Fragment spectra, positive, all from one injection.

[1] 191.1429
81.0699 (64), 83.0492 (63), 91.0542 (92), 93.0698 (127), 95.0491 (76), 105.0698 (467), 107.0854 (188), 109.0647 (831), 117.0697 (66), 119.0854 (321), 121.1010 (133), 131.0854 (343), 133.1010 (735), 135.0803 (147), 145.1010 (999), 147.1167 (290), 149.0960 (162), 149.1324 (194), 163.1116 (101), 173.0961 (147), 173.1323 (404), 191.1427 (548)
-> Ion formula C13H19O+; adduct and structure open. Estimated probability 1.00. Retention 3.4 min.
Fragment ions: m/z 81.0699 C6H9+ (loss of C7H10O) | m/z 83.0492 C5H7O+ (loss of C8H12) | m/z 91.0542 C7H7+ (loss of C6H12O) | m/z 93.0698 C7H9+ (loss of C6H10O) | m/z 95.0491 C6H7O+ (loss of C7H12) | m/z 105.0698 C8H9+ (loss of C5H10O) | m/z 107.0854 C8H11+ (loss of C5H8O) | m/z 109.0647 C7H9O+ (loss of C6H10) | m/z 117.0697 C9H9+ (loss of C4H10O) | m/z 119.0854 C9H11+ (loss of C4H8O) | m/z 131.0854 C10H11+ (loss of C3H8O) | m/z 133.1010 C10H13+ (loss of C3H6O) | m/z 145.1010 C11H13+ (loss of C2H6O) | m/z 147.1167 C11H15+ (loss of C2H4O) | m/z 149.0960 C10H13O+ (loss of C3H6) | m/z 149.1324 C11H17+ (loss of C2H2O) | m/z 163.1116 C11H15O+ (loss of C2H4) | m/z 173.1323 C13H17+ (loss of H2O) | m/z 191.1427 precursor

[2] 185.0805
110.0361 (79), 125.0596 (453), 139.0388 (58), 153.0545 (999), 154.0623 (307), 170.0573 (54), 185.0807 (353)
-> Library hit: 3,4,5-Trimethoxyphenol; C9H12O4; [M+H]+; COc1cc(O)cc(OC)c1OC. Compound class: Benzenoids > Phenols. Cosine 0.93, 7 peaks. Retention 3.3 min.
Fragment ions: m/z 125.0596 C7H9O2+ (loss of C2H4O2) | m/z 139.0388 C7H7O3+ (loss of C2H6O) | m/z 153.0545 C8H9O3+ (loss of CH4O) | m/z 154.0623 C8H10O3+• | m/z 185.0807 precursor

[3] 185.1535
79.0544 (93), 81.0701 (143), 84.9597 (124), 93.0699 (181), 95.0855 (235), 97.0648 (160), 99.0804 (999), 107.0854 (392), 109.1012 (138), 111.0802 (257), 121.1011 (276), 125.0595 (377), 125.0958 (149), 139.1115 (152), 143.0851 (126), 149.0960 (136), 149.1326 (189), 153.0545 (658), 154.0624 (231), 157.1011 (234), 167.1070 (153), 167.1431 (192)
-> Ion C11H21O2+, likely [M+H]+ of C11H20O2; structure open. Estimated probability 0.98. Retention 3.2 min.
Fragment ions: m/z 79.0544 C6H7+ (loss of C5H14O2) | m/z 81.0701 C6H9+ (loss of C5H12O2) | m/z 93.0699 C7H9+ (loss of C4H12O2) | m/z 95.0855 C7H11+ (loss of C4H10O2) | m/z 97.0648 C6H9O+ (loss of C5H12O) | m/z 99.0804 C6H11O+ (loss of C5H10O) | m/z 107.0854 C8H11+ (loss of C3H10O2) | m/z 109.1012 C8H13+ (loss of C3H8O2) | m/z 111.0802 C7H11O+ (loss of C4H10O) | m/z 139.1115 C9H15O+ (loss of C2H6O) | m/z 149.1326 C11H17+ (loss of 2 H2O) | m/z 167.1431 C11H19O+ (loss of H2O)

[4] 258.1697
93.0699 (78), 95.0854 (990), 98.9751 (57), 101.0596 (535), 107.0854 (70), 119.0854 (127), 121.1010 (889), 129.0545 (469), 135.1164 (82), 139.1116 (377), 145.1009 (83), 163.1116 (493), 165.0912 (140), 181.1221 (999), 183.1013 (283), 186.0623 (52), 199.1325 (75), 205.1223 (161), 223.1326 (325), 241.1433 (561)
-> Ion formula C13H24NO4+; adduct and structure open. Estimated probability 1.00. Retention 3.3 min.
Fragment ions: m/z 93.0699 C7H9+ (loss of C6H15NO4) | m/z 95.0854 C7H11+ (loss of C6H13NO4) | m/z 101.0596 C5H9O2+ (loss of C8H15NO2) | m/z 107.0854 C8H11+ (loss of C5H13NO4) | m/z 119.0854 C9H11+ (loss of C4H13NO4) | m/z 129.0545 C6H9O3+ (loss of C7H15NO) | m/z 135.1164 C10H15+ (loss of C3H9NO4) | m/z 139.1116 C9H15O+ (loss of C4H9NO3) | m/z 145.1009 C11H13+ (loss of C2H11NO4) | m/z 163.1116 C11H15O+ (loss of C2H9NO3) | m/z 165.0912 C10H13O2+ (loss of C3H11NO2) | m/z 181.1221 C11H17O2+ (loss of C2H7NO2) | m/z 183.1013 C10H15O3+ (loss of C3H9NO) | m/z 199.1325 C11H19O3+ (loss of C2H5NO) | m/z 205.1223 C13H17O2+ (loss of 2 H2O + NH3) | m/z 223.1326 C13H19O3+ (loss of H2O + NH3) | m/z 241.1433 C13H21O4+ (loss of NH3)

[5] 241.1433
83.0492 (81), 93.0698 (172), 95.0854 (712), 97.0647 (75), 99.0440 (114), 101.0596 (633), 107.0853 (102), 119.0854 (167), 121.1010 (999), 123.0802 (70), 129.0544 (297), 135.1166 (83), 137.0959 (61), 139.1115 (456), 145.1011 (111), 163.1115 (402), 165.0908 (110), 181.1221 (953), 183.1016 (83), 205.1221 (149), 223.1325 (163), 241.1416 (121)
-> Ion formula C13H21O4+; adduct and structure open. Estimated probability 0.99. Retention 3.3 min.
Fragment ions: m/z 83.0492 C5H7O+ (loss of C8H14O3) | m/z 93.0698 C7H9+ (loss of C6H12O4) | m/z 95.0854 C7H11+ (loss of C6H10O4) | m/z 97.0647 C6H9O+ (loss of C7H12O3) | m/z 99.0440 C5H7O2+ (loss of C8H14O2) | m/z 101.0596 C5H9O2+ (loss of C8H12O2) | m/z 107.0853 C8H11+ (loss of C5H10O4) | m/z 119.0854 C9H11+ (loss of C4H10O4) | m/z 123.0802 C8H11O+ (loss of C5H10O3) | m/z 129.0544 C6H9O3+ (loss of C7H12O) | m/z 135.1166 C10H15+ (loss of C3H6O4) | m/z 137.0959 C9H13O+ (loss of C4H8O3) | m/z 139.1115 C9H15O+ (loss of C4H6O3) | m/z 145.1011 C11H13+ (loss of C2H8O4) | m/z 163.1115 C11H15O+ (loss of C2H6O3) | m/z 165.0908 C10H13O2+ (loss of C3H8O2) | m/z 181.1221 C11H17O2+ (loss of C2H4O2) | m/z 183.1016 C10H15O3+ (loss of C3H6O) | m/z 205.1221 C13H17O2+ (loss of 2 H2O) | m/z 223.1325 C13H19O3+ (loss of H2O) | m/z 241.1416 precursor

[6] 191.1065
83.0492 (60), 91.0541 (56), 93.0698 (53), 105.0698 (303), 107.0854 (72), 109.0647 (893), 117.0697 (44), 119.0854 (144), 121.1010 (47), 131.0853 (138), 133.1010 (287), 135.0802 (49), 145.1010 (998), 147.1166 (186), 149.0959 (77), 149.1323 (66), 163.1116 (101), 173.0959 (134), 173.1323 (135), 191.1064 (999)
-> Ion formula C12H15O2+; adduct and structure open. Estimated probability 1.00. Retention 3.4 min.
Fragment ions: m/z 83.0492 C5H7O+ (loss of C7H8O) | m/z 91.0541 C7H7+ (loss of C5H8O2) | m/z 93.0698 C7H9+ (loss of C5H6O2) | m/z 105.0698 C8H9+ (loss of C4H6O2) | m/z 107.0854 C8H11+ (loss of C4H4O2) | m/z 109.0647 C7H9O+ (loss of C5H6O) | m/z 117.0697 C9H9+ (loss of C3H6O2) | m/z 119.0854 C9H11+ (loss of C3H4O2) | m/z 131.0853 C10H11+ (loss of C2H4O2) | m/z 133.1010 C10H13+ (loss of C2H2O2) | m/z 145.1010 C11H13+ (loss of CH2O2) | m/z 147.1166 C11H15+ (loss of CO2) | m/z 149.0959 C10H13O+ (loss of C2H2O) | m/z 163.1116 C11H15O+ (loss of CO) | m/z 173.0959 C12H13O+ (loss of H2O) | m/z 191.1064 precursor

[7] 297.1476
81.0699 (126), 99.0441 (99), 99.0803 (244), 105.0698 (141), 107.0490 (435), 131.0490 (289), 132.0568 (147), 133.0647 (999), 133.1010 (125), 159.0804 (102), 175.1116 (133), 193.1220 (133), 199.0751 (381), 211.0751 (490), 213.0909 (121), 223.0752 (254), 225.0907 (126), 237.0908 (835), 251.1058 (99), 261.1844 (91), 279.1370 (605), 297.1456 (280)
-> Ion C19H21O3+, likely [M+H]+ of C19H20O3; structure open. Estimated probability 0.98. Retention 3.3 min.
Fragment ions: m/z 81.0699 C6H9+ | m/z 99.0441 C5H7O2+ (loss of C14H14O) | m/z 99.0803 C6H11O+ (loss of C13H10O2) | m/z 105.0698 C8H9+ (loss of C11H12O3) | m/z 107.0490 C7H7O+ (loss of C12H14O2) | m/z 131.0490 C9H7O+ (loss of C10H14O2) | m/z 132.0568 C9H8O+• | m/z 133.0647 C9H9O+ (loss of C10H12O2) | m/z 133.1010 C10H13+ (loss of C9H8O3) | m/z 159.0804 C11H11O+ (loss of C8H10O2) | m/z 175.1116 C12H15O+ (loss of C7H6O2) | m/z 193.1220 C12H17O2+ (loss of C7H4O) | m/z 199.0751 C13H11O2+ (loss of C6H10O) | m/z 211.0751 C14H11O2+ (loss of C5H10O) | m/z 213.0909 C14H13O2+ (loss of C5H8O) | m/z 223.0752 C15H11O2+ (loss of C4H10O) | m/z 225.0907 C15H13O2+ (loss of C4H8O) | m/z 237.0908 C16H13O2+ (loss of C3H8O) | m/z 251.1058 C17H15O2+ (loss of C2H6O) | m/z 279.1370 C19H19O2+ (loss of H2O) | m/z 297.1456 precursor

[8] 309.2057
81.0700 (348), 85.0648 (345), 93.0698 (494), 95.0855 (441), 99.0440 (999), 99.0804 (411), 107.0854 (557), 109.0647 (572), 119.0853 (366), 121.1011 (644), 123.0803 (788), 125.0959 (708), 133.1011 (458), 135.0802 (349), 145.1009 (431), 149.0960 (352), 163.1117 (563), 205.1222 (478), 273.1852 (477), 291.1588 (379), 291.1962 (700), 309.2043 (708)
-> Ion formula C18H29O4+; adduct and structure open. Estimated probability 1.00. Retention 3.3 min.
Fragment ions: m/z 81.0700 C6H9+ | m/z 85.0648 C5H9O+ | m/z 93.0698 C7H9+ | m/z 95.0855 C7H11+ | m/z 99.0440 C5H7O2+ | m/z 99.0804 C6H11O+ | m/z 107.0854 C8H11+ | m/z 109.0647 C7H9O+ | m/z 119.0853 C9H11+ (loss of C9H18O4) | m/z 123.0803 C8H11O+ (loss of C10H18O3) | m/z 133.1011 C10H13+ (loss of C8H16O4) | m/z 145.1009 C11H13+ (loss of C7H16O4) | m/z 149.0960 C10H13O+ (loss of C8H16O3) | m/z 163.1117 C11H15O+ (loss of C7H14O3) | m/z 205.1222 C13H17O2+ (loss of C5H12O2) | m/z 273.1852 C18H25O2+ (loss of 2 H2O) | m/z 291.1962 C18H27O3+ (loss of H2O) | m/z 309.2043 precursor

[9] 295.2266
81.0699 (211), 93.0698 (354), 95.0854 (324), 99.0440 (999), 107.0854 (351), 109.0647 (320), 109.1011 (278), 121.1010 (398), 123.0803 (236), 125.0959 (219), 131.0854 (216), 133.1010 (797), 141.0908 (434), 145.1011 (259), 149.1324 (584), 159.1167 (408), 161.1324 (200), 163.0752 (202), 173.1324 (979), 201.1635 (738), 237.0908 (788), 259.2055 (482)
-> Ion formula C18H31O3+; adduct and structure open. Estimated probability 1.00. Retention 3.2 min.
Fragment ions: m/z 81.0699 C6H9+ | m/z 93.0698 C7H9+ | m/z 95.0854 C7H11+ | m/z 99.0440 C5H7O2+ (loss of C13H24O) | m/z 107.0854 C8H11+ (loss of C10H20O3) | m/z 109.0647 C7H9O+ (loss of C11H22O2) | m/z 109.1011 C8H13+ (loss of C10H18O3) | m/z 123.0803 C8H11O+ (loss of C10H20O2) | m/z 131.0854 C10H11+ (loss of C8H20O3) | m/z 133.1010 C10H13+ (loss of C8H18O3) | m/z 141.0908 C8H13O2+ (loss of C10H18O) | m/z 145.1011 C11H13+ (loss of C7H18O3) | m/z 149.1324 C11H17+ (loss of C7H14O3) | m/z 159.1167 C12H15+ (loss of C6H16O3) | m/z 161.1324 C12H17+ (loss of C6H14O3) | m/z 201.1635 C15H21+ (loss of C3H10O3) | m/z 259.2055 C18H27O+ (loss of 2 H2O)

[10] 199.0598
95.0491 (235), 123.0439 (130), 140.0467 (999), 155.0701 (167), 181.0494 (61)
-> Neutral formula C9H10O5 ([M+H]+); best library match Syringic acid, SMILES COc1cc(C(=O)O)cc(OC)c1O. (Benzenoids > Benzene and substituted derivatives). Retention 3.3 min.
Fragment ions: m/z 95.0491 C6H7O+ (loss of C3H4O4) | m/z 123.0439 C7H7O2+ (loss of C2H4O3) | m/z 140.0467 C7H8O3+• | m/z 155.0701 C8H11O3+ (loss of CO2) | m/z 181.0494 C9H9O4+ (loss of H2O)

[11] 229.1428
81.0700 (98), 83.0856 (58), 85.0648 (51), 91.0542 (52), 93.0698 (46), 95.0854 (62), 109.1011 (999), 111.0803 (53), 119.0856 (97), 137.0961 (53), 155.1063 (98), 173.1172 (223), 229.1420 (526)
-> Ion C12H21O4+, likely [M+H]+ of C12H20O4; structure open. Estimated probability 0.90. Retention 3.1 min.
Fragment ions: m/z 81.0700 C6H9+ (loss of C6H12O4) | m/z 83.0856 C6H11+ (loss of C6H10O4) | m/z 85.0648 C5H9O+ (loss of C7H12O3) | m/z 91.0542 C7H7+ (loss of C5H14O4) | m/z 93.0698 C7H9+ (loss of C5H12O4) | m/z 95.0854 C7H11+ (loss of C5H10O4) | m/z 109.1011 C8H13+ (loss of C4H8O4) | m/z 111.0803 C7H11O+ (loss of C5H10O3) | m/z 119.0856 C9H11+ (loss of C3H10O4) | m/z 137.0961 C9H13O+ (loss of C3H8O3) | m/z 155.1063 C9H15O2+ (loss of C3H6O2) | m/z 173.1172 C9H17O3+ (loss of C3H4O) | m/z 229.1420 precursor

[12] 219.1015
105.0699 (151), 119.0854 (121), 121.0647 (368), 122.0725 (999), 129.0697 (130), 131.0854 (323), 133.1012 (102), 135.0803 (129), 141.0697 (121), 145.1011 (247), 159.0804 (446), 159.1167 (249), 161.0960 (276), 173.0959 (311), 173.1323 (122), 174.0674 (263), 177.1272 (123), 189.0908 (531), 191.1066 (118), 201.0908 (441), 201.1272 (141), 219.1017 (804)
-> Ion formula C13H15O3+; adduct and structure open. Estimated probability 1.00. Retention 3.2 min.
Fragment ions: m/z 105.0699 C8H9+ (loss of C5H6O3) | m/z 119.0854 C9H11+ (loss of C4H4O3) | m/z 121.0647 C8H9O+ (loss of C5H6O2) | m/z 122.0725 C8H10O+• | m/z 129.0697 C10H9+ (loss of C3H6O3) | m/z 131.0854 C10H11+ (loss of C3H4O3) | m/z 133.1012 C10H13+ (loss of C3H2O3) | m/z 141.0697 C11H9+ (loss of C2H6O3) | m/z 145.1011 C11H13+ (loss of C2H2O3) | m/z 159.0804 C11H11O+ (loss of C2H4O2) | m/z 161.0960 C11H13O+ (loss of C2H2O2) | m/z 173.0959 C12H13O+ (loss of CH2O2) | m/z 174.0674 C11H10O2+• | m/z 189.0908 C12H13O2+ (loss of CH2O) | m/z 191.1066 C12H15O2+ (loss of CO) | m/z 201.0908 C13H13O2+ (loss of H2O) | m/z 219.1017 precursor

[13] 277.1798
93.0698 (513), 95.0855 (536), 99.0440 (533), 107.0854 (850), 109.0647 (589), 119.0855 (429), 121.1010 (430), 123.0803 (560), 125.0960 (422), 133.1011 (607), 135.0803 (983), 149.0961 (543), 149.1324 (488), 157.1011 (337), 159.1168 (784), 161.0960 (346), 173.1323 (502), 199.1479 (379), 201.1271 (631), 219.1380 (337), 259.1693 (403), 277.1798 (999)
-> Ion formula C17H25O3+; adduct and structure open. Estimated probability 1.00. Retention 3.2 min.
Fragment ions: m/z 93.0698 C7H9+ (loss of C10H16O3) | m/z 95.0855 C7H11+ (loss of C10H14O3) | m/z 99.0440 C5H7O2+ (loss of C12H18O) | m/z 107.0854 C8H11+ (loss of C9H14O3) | m/z 109.0647 C7H9O+ (loss of C10H16O2) | m/z 119.0855 C9H11+ (loss of C8H14O3) | m/z 123.0803 C8H11O+ (loss of C9H14O2) | m/z 133.1011 C10H13+ (loss of C7H12O3) | m/z 149.0961 C10H13O+ (loss of C7H12O2) | m/z 149.1324 C11H17+ (loss of C6H8O3) | m/z 157.1011 C12H13+ (loss of C5H12O3) | m/z 159.1168 C12H15+ (loss of C5H10O3) | m/z 161.0960 C11H13O+ (loss of C6H12O2) | m/z 173.1323 C13H17+ (loss of C4H8O3) | m/z 199.1479 C15H19+ (loss of C2H6O3) | m/z 201.1271 C14H17O+ (loss of C3H8O2) | m/z 219.1380 C14H19O2+ (loss of C3H6O) | m/z 259.1693 C17H23O2+ (loss of H2O) | m/z 277.1798 precursor
Ranked candidates for C17H24O3 [M+H]+: CC(C=CC12OC1(C)CC(O)CC2(C)C)=CC=CC=O, p=7% | CC(C=C=C1C(C)(C)CC(O)CC1(C)O)=CC=CC=O, p=4% | other, p=89%

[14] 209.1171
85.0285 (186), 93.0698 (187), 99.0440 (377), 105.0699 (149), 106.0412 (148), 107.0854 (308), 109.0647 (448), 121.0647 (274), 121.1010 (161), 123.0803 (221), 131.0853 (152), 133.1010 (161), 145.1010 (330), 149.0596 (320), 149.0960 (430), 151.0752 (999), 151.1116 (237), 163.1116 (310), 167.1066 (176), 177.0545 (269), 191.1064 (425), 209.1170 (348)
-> Ion formula C12H17O3+; adduct and structure open. Estimated probability 1.00. Retention 3.2 min.
Fragment ions: m/z 85.0285 C4H5O2+ (loss of C8H12O) | m/z 93.0698 C7H9+ (loss of C5H8O3) | m/z 99.0440 C5H7O2+ (loss of C7H10O) | m/z 105.0699 C8H9+ (loss of C4H8O3) | m/z 106.0412 C7H6O+• | m/z 107.0854 C8H11+ (loss of C4H6O3) | m/z 109.0647 C7H9O+ (loss of C5H8O2) | m/z 121.0647 C8H9O+ (loss of C4H8O2) | m/z 123.0803 C8H11O+ (loss of C4H6O2) | m/z 131.0853 C10H11+ (loss of C2H6O3) | m/z 133.1010 C10H13+ (loss of C2H4O3) | m/z 145.1010 C11H13+ (loss of CH2O2 + H2O) | m/z 149.0596 C9H9O2+ (loss of C3H8O) | m/z 149.0960 C10H13O+ (loss of C2H4O2) | m/z 151.0752 C9H11O2+ (loss of C3H6O) | m/z 151.1116 C10H15O+ (loss of C2H2O2) | m/z 163.1116 C11H15O+ (loss of CH2O2) | m/z 167.1066 C10H15O2+ (loss of C2H2O) | m/z 191.1064 C12H15O2+ (loss of H2O) | m/z 209.1170 precursor

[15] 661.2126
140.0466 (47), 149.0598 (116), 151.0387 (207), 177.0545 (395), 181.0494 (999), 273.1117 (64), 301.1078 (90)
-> Ion formula C32H37O15+; adduct and structure open. Estimated probability 0.98. Retention 3.2 min.
Fragment ions: m/z 149.0598 C9H9O2+ | m/z 151.0387 C8H7O3+ | m/z 177.0545 C10H9O3+ | m/z 181.0494 C9H9O4+ | m/z 273.1117 C16H17O4+ | m/z 301.1078 C17H17O5+

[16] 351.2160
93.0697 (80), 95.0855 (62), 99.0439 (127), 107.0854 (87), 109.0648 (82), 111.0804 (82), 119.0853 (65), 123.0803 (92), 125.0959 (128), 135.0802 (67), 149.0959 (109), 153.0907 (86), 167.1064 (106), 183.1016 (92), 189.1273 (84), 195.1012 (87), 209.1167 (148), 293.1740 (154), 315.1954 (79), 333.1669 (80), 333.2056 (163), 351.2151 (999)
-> Ion formula C20H31O5+; adduct and structure open. Estimated probability 1.00. Retention 3.1 min.
Fragment ions: m/z 93.0697 C7H9+ | m/z 95.0855 C7H11+ | m/z 99.0439 C5H7O2+ | m/z 107.0854 C8H11+ | m/z 109.0648 C7H9O+ | m/z 111.0804 C7H11O+ | m/z 119.0853 C9H11+ | m/z 123.0803 C8H11O+ | m/z 149.0959 C10H13O+ | m/z 153.0907 C9H13O2+ (loss of C11H18O3) | m/z 167.1064 C10H15O2+ (loss of C10H16O3) | m/z 183.1016 C10H15O3+ (loss of C10H16O2) | m/z 189.1273 C13H17O+ (loss of C7H14O4) | m/z 195.1012 C11H15O3+ (loss of C9H16O2) | m/z 209.1167 C12H17O3+ (loss of C8H14O2) | m/z 293.1740 C17H25O4+ (loss of C3H6O) | m/z 315.1954 C20H27O3+ (loss of 2 H2O) | m/z 333.2056 C20H29O4+ (loss of H2O) | m/z 351.2151 precursor

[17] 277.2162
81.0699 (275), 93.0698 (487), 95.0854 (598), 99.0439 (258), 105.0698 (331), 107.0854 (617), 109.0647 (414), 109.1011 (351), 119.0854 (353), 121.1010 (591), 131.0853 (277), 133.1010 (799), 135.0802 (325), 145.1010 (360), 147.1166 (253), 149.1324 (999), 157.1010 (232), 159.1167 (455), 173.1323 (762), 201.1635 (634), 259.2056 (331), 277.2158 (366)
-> Ion formula C18H29O2+; adduct and structure open. Estimated probability 1.00. Retention 3.2 min.
Fragment ions: m/z 81.0699 C6H9+ (loss of C12H20O2) | m/z 93.0698 C7H9+ (loss of C11H20O2) | m/z 95.0854 C7H11+ (loss of C11H18O2) | m/z 99.0439 C5H7O2+ (loss of C13H22) | m/z 105.0698 C8H9+ (loss of C10H20O2) | m/z 107.0854 C8H11+ (loss of C10H18O2) | m/z 109.0647 C7H9O+ (loss of C11H20O) | m/z 109.1011 C8H13+ (loss of C10H16O2) | m/z 119.0854 C9H11+ (loss of C9H18O2) | m/z 131.0853 C10H11+ (loss of C8H18O2) | m/z 133.1010 C10H13+ (loss of C8H16O2) | m/z 145.1010 C11H13+ (loss of C7H16O2) | m/z 147.1166 C11H15+ (loss of C7H14O2) | m/z 149.1324 C11H17+ (loss of C7H12O2) | m/z 159.1167 C12H15+ (loss of C6H14O2) | m/z 173.1323 C13H17+ (loss of C5H12O2) | m/z 201.1635 C15H21+ (loss of C3H8O2) | m/z 259.2056 C18H27O+ (loss of H2O) | m/z 277.2158 precursor

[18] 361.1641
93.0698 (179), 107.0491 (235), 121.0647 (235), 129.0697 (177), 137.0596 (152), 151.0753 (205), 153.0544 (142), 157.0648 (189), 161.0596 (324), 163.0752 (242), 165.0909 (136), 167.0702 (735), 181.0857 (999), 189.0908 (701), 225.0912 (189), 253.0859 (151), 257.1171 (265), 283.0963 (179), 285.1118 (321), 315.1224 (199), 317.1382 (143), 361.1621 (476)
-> Ion formula C20H25O6+; adduct and structure open. Estimated probability 1.00. Retention 3.4 min.
Fragment ions: m/z 93.0698 C7H9+ | m/z 107.0491 C7H7O+ | m/z 121.0647 C8H9O+ | m/z 129.0697 C10H9+ | m/z 137.0596 C8H9O2+ | m/z 151.0753 C9H11O2+ | m/z 153.0544 C8H9O3+ | m/z 157.0648 C11H9O+ | m/z 161.0596 C10H9O2+ | m/z 163.0752 C10H11O2+ (loss of C10H14O4) | m/z 165.0909 C10H13O2+ (loss of C10H12O4) | m/z 167.0702 C9H11O3+ (loss of C11H14O3) | m/z 181.0857 C10H13O3+ (loss of C10H12O3) | m/z 189.0908 C12H13O2+ (loss of C8H12O4) | m/z 225.0912 C15H13O2+ (loss of C5H12O4) | m/z 257.1171 C16H17O3+ (loss of C4H8O3) | m/z 283.0963 C17H15O4+ (loss of C3H10O2) | m/z 285.1118 C17H17O4+ (loss of C3H8O2) | m/z 315.1224 C18H19O5+ (loss of C2H6O) | m/z 317.1382 C18H21O5+ (loss of C2H4O) | m/z 361.1621 precursor

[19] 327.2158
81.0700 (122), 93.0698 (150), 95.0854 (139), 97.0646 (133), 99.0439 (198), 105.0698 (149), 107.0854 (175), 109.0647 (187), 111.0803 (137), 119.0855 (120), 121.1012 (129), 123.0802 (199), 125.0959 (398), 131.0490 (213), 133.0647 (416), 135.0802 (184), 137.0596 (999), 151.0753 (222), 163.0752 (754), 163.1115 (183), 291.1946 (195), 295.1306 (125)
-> Tentative composition C18H31O5+. Estimated probability 0.81. Retention 3.3 min.
Fragment ions: m/z 81.0700 C6H9+ | m/z 93.0698 C7H9+ | m/z 95.0854 C7H11+ | m/z 97.0646 C6H9O+ | m/z 99.0439 C5H7O2+ | m/z 105.0698 C8H9+ | m/z 107.0854 C8H11+ | m/z 109.0647 C7H9O+ | m/z 111.0803 C7H11O+ | m/z 119.0855 C9H11+ | m/z 123.0802 C8H11O+ | m/z 131.0490 C9H7O+ (loss of C9H24O4) | m/z 133.0647 C9H9O+ (loss of C9H22O4) | m/z 137.0596 C8H9O2+ (loss of C10H22O3) | m/z 151.0753 C9H11O2+ (loss of C9H20O3) | m/z 163.0752 C10H11O2+ (loss of C8H20O3) | m/z 163.1115 C11H15O+ (loss of C7H16O4) | m/z 291.1946 C18H27O3+ (loss of 2 H2O)

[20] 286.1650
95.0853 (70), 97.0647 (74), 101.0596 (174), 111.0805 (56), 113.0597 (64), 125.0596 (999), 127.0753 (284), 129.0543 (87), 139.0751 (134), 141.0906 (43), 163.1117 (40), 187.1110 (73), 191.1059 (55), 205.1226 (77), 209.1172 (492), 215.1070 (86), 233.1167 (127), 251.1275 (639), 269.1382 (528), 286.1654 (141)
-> Ion C14H24NO5+, likely [M+NH4]+ of C14H20O5; structure open. Estimated probability 0.99. Retention 3.2 min.
Fragment ions: m/z 95.0853 C7H11+ (loss of C7H13NO5) | m/z 97.0647 C6H9O+ (loss of C8H15NO4) | m/z 101.0596 C5H9O2+ (loss of C9H15NO3) | m/z 111.0805 C7H11O+ (loss of C7H13NO4) | m/z 113.0597 C6H9O2+ (loss of C8H15NO3) | m/z 125.0596 C7H9O2+ (loss of C7H15NO3) | m/z 127.0753 C7H11O2+ (loss of C7H13NO3) | m/z 129.0543 C6H9O3+ (loss of C8H15NO2) | m/z 139.0751 C8H11O2+ (loss of C6H13NO3) | m/z 141.0906 C8H13O2+ (loss of C6H11NO3) | m/z 163.1117 C11H15O+ (loss of C3H9NO4) | m/z 187.1110 C13H15O+ (loss of CH9NO4) | m/z 191.1059 C12H15O2+ (loss of C2H9NO3) | m/z 205.1226 C13H17O2+ (loss of CH7NO3) | m/z 209.1172 C12H17O3+ (loss of C2H7NO2) | m/z 215.1070 C14H15O2+ (loss of H9NO3) | m/z 233.1167 C14H17O3+ (loss of 2 H2O + NH3) | m/z 251.1275 C14H19O4+ (loss of H2O + NH3) | m/z 269.1382 C14H21O5+ (loss of NH3) | m/z 286.1654 precursor
Ranked candidates for C14H20O5 [M+NH4]+: CC1(C2CCC(C3(C)CCC(=O)O3)O2)CCC(=O)O1, p=47% | other, p=53%

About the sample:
Study organism: Homo sapiens
Mass spectrometer: Q Exactive
Setting: house
Material: surface swab
Extract: ethanol
Data set: Homechem LCMS data
Keywords: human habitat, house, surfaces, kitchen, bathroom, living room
